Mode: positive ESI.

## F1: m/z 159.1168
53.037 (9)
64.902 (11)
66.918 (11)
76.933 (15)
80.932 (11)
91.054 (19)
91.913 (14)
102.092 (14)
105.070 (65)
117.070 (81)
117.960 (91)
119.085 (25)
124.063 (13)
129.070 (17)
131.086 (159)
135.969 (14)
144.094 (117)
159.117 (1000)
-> Main product ions: 131.086 C10H11+, 119.085 C9H11+, 117.070 C9H9+, 105.070 C8H9+. Composition C12H15+; not identified further. Confidence 1.00. Observed at 367 s.

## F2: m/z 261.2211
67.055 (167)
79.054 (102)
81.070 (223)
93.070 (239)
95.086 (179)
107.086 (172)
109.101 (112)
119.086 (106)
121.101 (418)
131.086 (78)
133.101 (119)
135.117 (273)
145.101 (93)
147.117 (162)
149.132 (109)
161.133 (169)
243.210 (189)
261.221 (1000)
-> Assigned ions: 135.117 C10H15+, 121.101 C9H13+, 93.070 C7H9+, 81.070 C6H9+. Composition C18H29O+; not identified further. Confidence 1.00. Observed at 373 s.

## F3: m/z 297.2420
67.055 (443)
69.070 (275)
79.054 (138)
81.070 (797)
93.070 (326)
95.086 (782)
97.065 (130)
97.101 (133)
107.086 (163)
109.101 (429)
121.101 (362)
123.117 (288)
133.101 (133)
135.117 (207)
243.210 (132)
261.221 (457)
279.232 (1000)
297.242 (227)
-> Assigned ions: 279.232 C18H31O2+, 261.221 C18H29O+, 109.101 C8H13+, 95.086 C7H11+, 81.070 C6H9+, 67.055 C5H7+. Composition C18H33O3+; not identified further. Confidence 1.00. Observed at 373 s.

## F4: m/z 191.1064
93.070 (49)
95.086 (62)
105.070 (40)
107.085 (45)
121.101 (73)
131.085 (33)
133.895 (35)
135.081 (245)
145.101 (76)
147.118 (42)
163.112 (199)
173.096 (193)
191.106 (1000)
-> Fragments: 173.096 C12H13O+, 163.112 C11H15O+, 145.101 C11H13+, 135.081 C9H11O+. Composition C12H15O2+; not identified further. Confidence 1.00. Observed at 385 s.

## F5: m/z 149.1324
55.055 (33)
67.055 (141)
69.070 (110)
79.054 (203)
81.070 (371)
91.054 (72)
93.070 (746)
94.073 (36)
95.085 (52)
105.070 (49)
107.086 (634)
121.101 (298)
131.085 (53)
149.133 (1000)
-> Fragments: 121.101 C9H13+, 107.086 C8H11+, 93.070 C7H9+, 81.070 C6H9+. Composition C11H17+; not identified further. Confidence 1.00. Observed at 387 s.

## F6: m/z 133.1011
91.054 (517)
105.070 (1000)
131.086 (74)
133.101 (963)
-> Main product ions: 105.070 C8H9+, 91.054 C7H7+. Composition C10H13+; not identified further. Confidence 1.00. Observed at 387 s.

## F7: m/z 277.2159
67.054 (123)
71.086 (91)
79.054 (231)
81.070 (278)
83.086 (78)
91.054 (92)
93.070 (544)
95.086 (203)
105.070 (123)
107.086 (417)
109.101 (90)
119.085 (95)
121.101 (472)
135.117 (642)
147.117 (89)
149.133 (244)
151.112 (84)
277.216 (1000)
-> Main product ions: 135.117 C10H15+, 93.070 C7H9+. Composition C18H29O2+; not identified further. Confidence 1.00. Observed at 390 s.

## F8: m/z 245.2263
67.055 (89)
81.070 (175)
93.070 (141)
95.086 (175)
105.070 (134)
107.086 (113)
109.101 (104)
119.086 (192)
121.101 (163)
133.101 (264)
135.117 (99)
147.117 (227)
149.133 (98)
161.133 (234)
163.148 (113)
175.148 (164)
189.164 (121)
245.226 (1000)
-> Fragments: 161.133 C12H17+, 147.117 C11H15+, 133.101 C10H13+, 119.086 C9H11+. Composition C18H29+; not identified further. Confidence 1.00. Observed at 394 s.

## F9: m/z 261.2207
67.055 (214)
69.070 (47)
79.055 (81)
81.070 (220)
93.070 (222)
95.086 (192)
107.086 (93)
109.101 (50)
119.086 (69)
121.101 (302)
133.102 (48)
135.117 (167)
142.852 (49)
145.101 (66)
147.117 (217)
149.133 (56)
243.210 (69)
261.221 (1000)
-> Assigned ions: 121.101 C9H13+, 93.070 C7H9+. Composition C18H29O+; not identified further. Confidence 1.00. Observed at 410 s.

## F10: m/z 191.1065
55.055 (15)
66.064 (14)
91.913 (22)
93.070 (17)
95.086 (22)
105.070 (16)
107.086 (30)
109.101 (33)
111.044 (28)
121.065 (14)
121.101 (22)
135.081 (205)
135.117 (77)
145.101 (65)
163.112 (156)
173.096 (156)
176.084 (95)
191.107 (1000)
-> Fragment formulas: 173.096 C12H13O+, 163.112 C11H15O+, 135.117 C10H15+, 135.081 C9H11O+. Composition C12H15O2+; not identified further. Possibly formed in the source. Confidence 1.00. Observed at 416 s.

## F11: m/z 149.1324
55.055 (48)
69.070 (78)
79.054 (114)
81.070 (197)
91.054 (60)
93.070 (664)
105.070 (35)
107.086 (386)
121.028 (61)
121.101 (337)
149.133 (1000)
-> Assigned ions: 121.101 C9H13+, 107.086 C8H11+, 93.070 C7H9+. Composition C11H17+; not identified further. Confidence 1.00. Observed at 422 s.

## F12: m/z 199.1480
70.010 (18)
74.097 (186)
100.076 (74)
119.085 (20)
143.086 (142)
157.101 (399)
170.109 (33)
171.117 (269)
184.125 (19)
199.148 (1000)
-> Assigned ions: 171.117 C13H15+, 157.101 C12H13+, 143.086 C11H11+, 119.085 C9H11+. Composition C15H19+; not identified further. Confidence 1.00. Observed at 422 s.

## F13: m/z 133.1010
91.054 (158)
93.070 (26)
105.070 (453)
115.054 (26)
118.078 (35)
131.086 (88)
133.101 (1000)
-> Peaks explained: 105.070 C8H9+, 93.070 C7H9+, 91.054 C7H7+. Composition C10H13+; not identified further. Confidence 1.00. Observed at 425 s.

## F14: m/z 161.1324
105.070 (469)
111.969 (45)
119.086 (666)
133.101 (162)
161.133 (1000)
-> Peaks explained: 133.101 C10H13+, 119.086 C9H11+, 105.070 C8H9+. Composition C12H17+; not identified further. Confidence 1.00. Observed at 426 s.

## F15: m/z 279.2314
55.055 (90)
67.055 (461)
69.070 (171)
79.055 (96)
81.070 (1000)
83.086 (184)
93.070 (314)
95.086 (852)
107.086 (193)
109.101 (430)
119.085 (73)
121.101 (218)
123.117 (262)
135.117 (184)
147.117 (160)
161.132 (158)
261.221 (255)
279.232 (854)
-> Composition C18H31O2+; not identified further. Likely class: Fatty Acyls. Confidence 1.00. Observed at 428 s.

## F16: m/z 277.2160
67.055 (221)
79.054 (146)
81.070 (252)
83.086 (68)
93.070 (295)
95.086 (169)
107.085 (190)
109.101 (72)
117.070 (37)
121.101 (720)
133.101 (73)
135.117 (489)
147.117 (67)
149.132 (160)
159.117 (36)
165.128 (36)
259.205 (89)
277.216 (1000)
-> Composition C18H29O2+; not identified further. Likely class: Fatty Acyls. Confidence 1.00. Observed at 429 s.

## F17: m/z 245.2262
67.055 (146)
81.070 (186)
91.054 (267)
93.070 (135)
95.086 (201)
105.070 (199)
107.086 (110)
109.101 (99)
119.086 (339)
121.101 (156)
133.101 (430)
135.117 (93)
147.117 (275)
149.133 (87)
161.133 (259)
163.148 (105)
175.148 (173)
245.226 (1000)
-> Main product ions: 133.101 C10H13+, 119.086 C9H11+. Composition C18H29+; not identified further. Confidence 1.00. Observed at 430 s.

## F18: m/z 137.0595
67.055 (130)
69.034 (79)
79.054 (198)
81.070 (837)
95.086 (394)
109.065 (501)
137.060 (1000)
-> Peaks explained: 109.065 C7H9O+, 81.070 C6H9+, 79.054 C6H7+, 69.034 C4H5O+, 67.055 C5H7+. Composition C8H9O2+; not identified further. Confidence 1.00. Observed at 435 s.

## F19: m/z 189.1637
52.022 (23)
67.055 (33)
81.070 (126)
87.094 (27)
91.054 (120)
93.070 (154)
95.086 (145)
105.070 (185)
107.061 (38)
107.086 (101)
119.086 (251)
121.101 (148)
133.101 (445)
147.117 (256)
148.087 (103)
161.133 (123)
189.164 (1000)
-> Composition C14H21+; not identified further. Confidence 1.00. Observed at 447 s.

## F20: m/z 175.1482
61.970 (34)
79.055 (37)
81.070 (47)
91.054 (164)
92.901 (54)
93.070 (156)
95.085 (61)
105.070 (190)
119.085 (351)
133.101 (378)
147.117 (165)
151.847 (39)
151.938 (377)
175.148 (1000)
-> Assigned ions: 147.117 C11H15+, 133.101 C10H13+, 119.085 C9H11+, 105.070 C8H9+, 93.070 C7H9+, 91.054 C7H7+. Composition C13H19+; not identified further. Confidence 1.00. Observed at 448 s.

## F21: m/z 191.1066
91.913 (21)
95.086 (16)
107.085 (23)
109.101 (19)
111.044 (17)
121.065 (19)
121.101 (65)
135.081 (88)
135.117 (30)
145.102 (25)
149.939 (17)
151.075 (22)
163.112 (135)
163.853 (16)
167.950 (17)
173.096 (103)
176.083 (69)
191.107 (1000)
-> Fragments: 173.096 C12H13O+, 163.112 C11H15O+. Composition C12H15O2+; not identified further. Confidence 1.00. Observed at 453 s.

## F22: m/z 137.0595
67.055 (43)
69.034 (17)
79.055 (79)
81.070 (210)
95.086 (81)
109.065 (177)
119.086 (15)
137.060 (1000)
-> Peaks explained: 109.065 C7H9O+, 81.070 C6H9+, 79.055 C6H7+. Composition C8H9O2+; not identified further. Confidence 1.00. Observed at 473 s.

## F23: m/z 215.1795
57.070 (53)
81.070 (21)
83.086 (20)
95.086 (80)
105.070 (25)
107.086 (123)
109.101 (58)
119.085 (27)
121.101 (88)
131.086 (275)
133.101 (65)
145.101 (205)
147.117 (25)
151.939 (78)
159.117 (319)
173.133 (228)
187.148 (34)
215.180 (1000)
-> Fragments: 173.133 C13H17+, 159.117 C12H15+, 145.101 C11H13+, 131.086 C10H11+. Composition C16H23+; not identified further. Confidence 1.00. Observed at 483 s.

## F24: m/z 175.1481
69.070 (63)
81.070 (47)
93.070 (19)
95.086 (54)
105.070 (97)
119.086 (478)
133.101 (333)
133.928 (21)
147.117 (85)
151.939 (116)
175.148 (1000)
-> Assigned ions: 133.101 C10H13+, 119.086 C9H11+, 105.070 C8H9+. Composition C13H19+; not identified further. Confidence 1.00. Observed at 484 s.

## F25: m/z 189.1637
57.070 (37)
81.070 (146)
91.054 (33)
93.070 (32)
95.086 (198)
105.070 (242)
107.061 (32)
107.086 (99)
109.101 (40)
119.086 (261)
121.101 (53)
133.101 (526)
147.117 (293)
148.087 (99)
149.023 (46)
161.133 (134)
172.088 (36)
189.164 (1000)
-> Fragment formulas: 147.117 C11H15+, 133.101 C10H13+, 119.086 C9H11+, 105.070 C8H9+, 95.086 C7H11+, 81.070 C6H9+. Composition C14H21+; not identified further. Confidence 1.00. Observed at 484 s.
Possible structures for C14H22O [M+H-H2O]+ (probability): 9% C=C(C)C1CCC2(C)CCC(O)C=C2C1; 3% CC1=CC2(C=CC(C)O2)C(C(C)C)CC1; 3% 7,7-dimethyl-6-methylidenetricyclo[6.2.1.01,5]undecan-3-ol, C=C1C2CC(O)CC23CCC(C3)C1(C)C; 85% none of these

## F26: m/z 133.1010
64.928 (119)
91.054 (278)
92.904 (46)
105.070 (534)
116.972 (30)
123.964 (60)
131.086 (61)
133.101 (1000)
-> Main product ions: 105.070 C8H9+, 91.054 C7H7+. Composition C10H13+; not identified further. Confidence 1.00. Observed at 484 s.

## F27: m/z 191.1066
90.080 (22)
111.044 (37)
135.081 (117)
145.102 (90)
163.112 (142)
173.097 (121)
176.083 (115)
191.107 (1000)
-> Assigned ions: 173.097 C12H13O+, 163.112 C11H15O+, 145.102 C11H13+, 135.081 C9H11O+. Composition C12H15O2+; not identified further. Confidence 1.00. Observed at 509 s.

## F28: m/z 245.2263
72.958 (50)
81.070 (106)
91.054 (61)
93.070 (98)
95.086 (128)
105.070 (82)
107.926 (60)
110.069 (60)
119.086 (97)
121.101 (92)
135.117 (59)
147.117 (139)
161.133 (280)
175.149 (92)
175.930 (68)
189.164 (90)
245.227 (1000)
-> Composition C18H29+; not identified further. Confidence 0.91. Observed at 533 s.

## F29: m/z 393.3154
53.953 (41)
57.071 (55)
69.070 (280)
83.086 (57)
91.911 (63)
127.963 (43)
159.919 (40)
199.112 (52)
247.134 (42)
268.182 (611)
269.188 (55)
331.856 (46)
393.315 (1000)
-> Fragment formulas: 83.086 C6H11+, 69.070 C5H9+, 57.071 C4H9+. Composition C28H41O+; not identified further. Likely class: Steroids and steroid derivatives. Confidence 0.91. Observed at 576 s.
Possible structures for C28H40O [M+H]+ (probability): 10% CC(C)C(C)C=CC(C)C1CC=C2C3=C(CCC21C)C1(C)CCC(=O)C=C1CC3 (in silico); 90% none of these

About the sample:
Species: Mus musculus
Acquired on: Q Exactive
Setting: chronic disruption of rhythms
Time: day -1
Material: feces
Method: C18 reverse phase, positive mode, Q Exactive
Social defeat: SHC
Latitude and longitude as deposited: 40.10 N, 107.25 W
Treatment: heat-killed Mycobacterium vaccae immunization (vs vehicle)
Strain: C57BL/6N
Study: ONR Primary - Stool
